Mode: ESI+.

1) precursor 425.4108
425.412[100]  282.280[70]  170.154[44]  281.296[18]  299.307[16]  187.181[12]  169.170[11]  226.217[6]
Likely formula C26H52N2O2 ([M+H]+, ion C26H53N2O2+). Elutes at 4.4 min.
Peak formulas, by exact mass: 169.170 C10H21N2+ | 170.154 C10H20NO+ | 187.181 C10H23N2O+ | 226.217 C14H28NO+ | 281.296 C18H37N2+ | 282.280 C18H36NO+ | 299.307 C18H39N2O+ | 425.412 C26H53N2O2+ (precursor)
Ranked candidates for C26H52N2O2 [M+H]+: 20% CCCCCCCCCCCCCCCC(=O)NCCNC(=O)CCCCCCC (in silico) | 80% other

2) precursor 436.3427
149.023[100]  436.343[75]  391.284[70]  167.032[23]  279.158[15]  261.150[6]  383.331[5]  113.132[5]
Likely formula C26H42O4 ([M+NH4]+, ion C26H46NO4+). Likely class: Benzene and substituted derivatives. Elutes at 4.1 min.
Peak formulas, by exact mass: 113.132 C8H17+ | 149.023 C8H5O3+ | 279.158 C16H23O4+ | 391.284 C24H39O4+ | 436.343 C26H46NO4+ (precursor)

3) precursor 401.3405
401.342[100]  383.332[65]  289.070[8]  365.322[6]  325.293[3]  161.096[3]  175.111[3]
Composition C27H45O2+; not identified further. Elutes at 4.3 min.
Peak formulas, by exact mass: 161.096 C11H13O+ | 175.111 C12H15O+ | 365.322 C27H41+ | 383.332 C27H43O+ | 401.342 C27H45O2+ (precursor)

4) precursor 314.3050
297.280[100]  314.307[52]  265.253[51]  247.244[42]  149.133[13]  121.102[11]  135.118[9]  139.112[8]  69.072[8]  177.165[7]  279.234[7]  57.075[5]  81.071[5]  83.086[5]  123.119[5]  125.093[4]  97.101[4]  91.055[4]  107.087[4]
Composition C19H40NO2+; not identified further. Elutes at 4.9 min.
Peak formulas, by exact mass: 83.086 C6H11+ | 91.055 C7H7+ | 97.101 C7H13+ | 121.102 C9H13+ | 135.118 C10H15+ | 139.112 C9H15O+ | 149.133 C11H17+ | 247.244 C18H31+ | 265.253 C18H33O+ | 297.280 C19H37O2+ | 314.307 C19H40NO2+ (precursor)

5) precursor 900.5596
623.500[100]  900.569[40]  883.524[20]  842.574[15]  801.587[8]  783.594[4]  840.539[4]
Level 3: PI 38:6 | C47H79O13P | [M+NH4]+. Sum composition; the individual chains are not resolved. Elutes at 5.2 min.
Peak formulas, by exact mass: 840.539 C45H79NO11P+ | 900.569 C47H83NO13P+ (precursor)

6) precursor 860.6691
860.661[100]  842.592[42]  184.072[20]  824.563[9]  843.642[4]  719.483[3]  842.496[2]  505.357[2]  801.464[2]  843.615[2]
Unassigned. Elutes at 4.0 min.

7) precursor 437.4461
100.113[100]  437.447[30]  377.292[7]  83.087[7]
Likely formula C28H56N2O ([M+H]+, ion C28H57N2O+). Elutes at 4.6 min.
Peak formulas, by exact mass: 83.087 C6H11+ | 100.113 C6H14N+ | 437.447 C28H57N2O+ (precursor)

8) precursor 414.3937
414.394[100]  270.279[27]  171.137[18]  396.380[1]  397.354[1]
Composition C25H52NO3+; not identified further. Likely class: Fatty Acyls. Elutes at 5.1 min.
Peak formulas, by exact mass: 270.279 C17H36NO+ | 414.394 C25H52NO3+ (precursor)

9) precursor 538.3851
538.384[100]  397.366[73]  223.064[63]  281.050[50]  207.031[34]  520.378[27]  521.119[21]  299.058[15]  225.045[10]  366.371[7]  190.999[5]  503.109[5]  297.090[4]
[M+H]+ of LPE 22:0, C27H56NO7P (rule-based lipid annotation). Elutes at 4.4 min.
Peak formulas, by exact mass: 520.378 C27H55NO6P+ | 538.384 C27H57NO7P+ (precursor)

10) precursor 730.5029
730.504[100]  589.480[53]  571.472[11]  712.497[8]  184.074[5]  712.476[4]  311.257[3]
Composition C39H73NO9P+; not identified further. Likely class: Glycerophospholipids. Elutes at 4.5 min.
Peak formulas, by exact mass: 184.074 C5H15NO4P+ | 311.257 C19H35O3+ | 571.472 C37H63O4+ | 589.480 C37H66O3P+ | 712.497 C39H71NO8P+ | 730.504 C39H73NO9P+ (precursor)

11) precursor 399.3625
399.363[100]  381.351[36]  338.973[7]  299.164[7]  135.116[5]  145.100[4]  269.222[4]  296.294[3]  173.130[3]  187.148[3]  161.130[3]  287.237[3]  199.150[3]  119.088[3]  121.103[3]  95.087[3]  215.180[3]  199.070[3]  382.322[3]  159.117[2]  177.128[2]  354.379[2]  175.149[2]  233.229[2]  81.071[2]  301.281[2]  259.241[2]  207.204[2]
Composition C28H47O+; not identified further. Likely class: Steroids and steroid derivatives. Elutes at 5.0 min.
Peak formulas, by exact mass: 81.071 C6H9+ | 95.087 C7H11+ | 121.103 C9H13+ | 159.117 C12H15+ | 175.149 C13H19+ | 177.128 C12H17O+ | 187.148 C14H19+ | 199.150 C15H19+ | 215.180 C16H23+ | 233.229 C17H29+ | 259.241 C19H31+ | 287.237 C20H31O+ | 381.351 C28H45+ | 399.363 C28H47O+ (precursor)
Ranked candidates for C28H46O [M+H]+: 25% Dihydrotachysterol, CC1CCC(O)CC1=CC=C1CCCC2(C)C1CCC2C(C)C=CC(C)C(C)C | 10% campesta-7,22E-dien-3beta-ol, CC(C)C(C)C=CC(C)C1CCC2C3=CCC4CC(O)CCC4(C)C3CCC21C | 6% fecosterol, C=C(CCC(C)C1CCC2C3=C(CCC21C)C1(C)CCC(O)CC1CC3)C(C)C | 59% other

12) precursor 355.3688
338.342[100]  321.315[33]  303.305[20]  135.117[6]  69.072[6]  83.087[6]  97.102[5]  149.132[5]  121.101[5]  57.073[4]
Best ion formula, uncertain: C22H47N2O+. Elutes at 4.6 min.
Peak formulas, by exact mass: 83.087 C6H11+ | 97.102 C7H13+ | 121.101 C9H13+ | 135.117 C10H15+ | 149.132 C11H17+ | 338.342 C22H44NO+

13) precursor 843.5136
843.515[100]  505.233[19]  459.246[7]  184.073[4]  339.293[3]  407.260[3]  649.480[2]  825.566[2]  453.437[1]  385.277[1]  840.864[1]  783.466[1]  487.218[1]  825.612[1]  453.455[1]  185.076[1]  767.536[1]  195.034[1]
Likely formula C46H77O10P ([M+Na]+, ion C46H77NaO10P+). Likely class: Glycerophospholipids. Elutes at 5.1 min.
Peak formulas, by exact mass: 184.073 C9H12O4+• | 339.293 C21H39O3+ | 385.277 C25H37O3+ | 505.233 C25H39NaO7P+ | 843.515 C46H77NaO10P+ (precursor)

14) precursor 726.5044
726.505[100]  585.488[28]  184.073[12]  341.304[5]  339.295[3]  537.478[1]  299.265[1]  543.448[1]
Composition C40H73NO8P+; not identified further. Likely class: Glycerophospholipids. Elutes at 5.0 min.
Peak formulas, by exact mass: 184.073 C5H15NO4P+ | 339.295 C24H37N+• | 585.488 C38H65O4+ | 726.505 C40H73NO8P+ (precursor)

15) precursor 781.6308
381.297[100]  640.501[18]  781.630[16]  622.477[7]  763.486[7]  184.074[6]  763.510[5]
Unassigned. Elutes at 3.8 min.

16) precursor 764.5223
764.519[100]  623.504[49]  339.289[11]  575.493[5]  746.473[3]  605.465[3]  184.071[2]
PE 38:6, C43H74NO8P, [M+H]+; phosphatidylethanolamine by its class-specific fragments. Elutes at 4.9 min.
Peak formulas, by exact mass: 339.289 C21H39O3+ | 764.519 C43H75NO8P+ (precursor)

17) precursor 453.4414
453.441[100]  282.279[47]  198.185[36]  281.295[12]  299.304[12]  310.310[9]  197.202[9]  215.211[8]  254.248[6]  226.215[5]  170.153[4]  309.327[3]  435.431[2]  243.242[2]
Likely formula C28H56N2O2 ([M+H]+, ion C28H57N2O2+). Elutes at 5.2 min.
Peak formulas, by exact mass: 197.202 C12H25N2+ | 198.185 C12H24NO+ | 254.248 C16H32NO+ | 281.295 C18H37N2+ | 282.279 C18H36NO+ | 309.327 C20H41N2+ | 310.310 C20H40NO+ | 435.431 C28H55N2O+ | 453.441 C28H57N2O2+ (precursor)
Ranked candidates for C28H56N2O2 [M+H]+: 21% CCCCCCCCCCCCCCCC(=O)NCCNC(=O)CCCCCCCCC (in silico) | 79% other

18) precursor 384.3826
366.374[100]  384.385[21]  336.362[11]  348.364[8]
Likely formula C24H49NO2 ([M+H]+, ion C24H50NO2+). Elutes at 4.9 min.
Peak formulas, by exact mass: 336.362 C23H46N+ | 348.364 C24H46N+ | 366.374 C24H48NO+ | 384.385 C24H50NO2+ (precursor)
Ranked candidates for C24H49NO2 [M+H]+: 19% 2-(hexylamino)octadec-4-ene-1,3-diol, CCCCCCCCCCCCCC=CC(O)C(CO)NCCCCCC | 81% other

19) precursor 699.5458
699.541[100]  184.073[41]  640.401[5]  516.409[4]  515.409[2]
Level 3: SM 34:3;O2 | C39H75N2O6P | [M+H]+. Sum composition; the individual chains are not resolved. Elutes at 5.0 min.
Peak formulas, by exact mass: 184.073 C5H15NO4P+ | 699.541 C39H76N2O6P+ (precursor)

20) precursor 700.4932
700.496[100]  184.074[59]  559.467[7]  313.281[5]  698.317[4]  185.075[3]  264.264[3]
Composition C38H71NO8P+; not identified further. Likely class: Glycerophospholipids. Elutes at 5.0 min.
Peak formulas, by exact mass: 184.074 C5H15NO4P+ | 700.496 C38H71NO8P+ (precursor)

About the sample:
Organism: Homo sapiens
Run details: material: cultured liver cells; strain: Huh-7; method: positive mode QTOF
Dataset: Metabolomics Workbench ST000665 - GNPS - Nonalcoholic fatty liver disease (NAFLD) Studies
Repository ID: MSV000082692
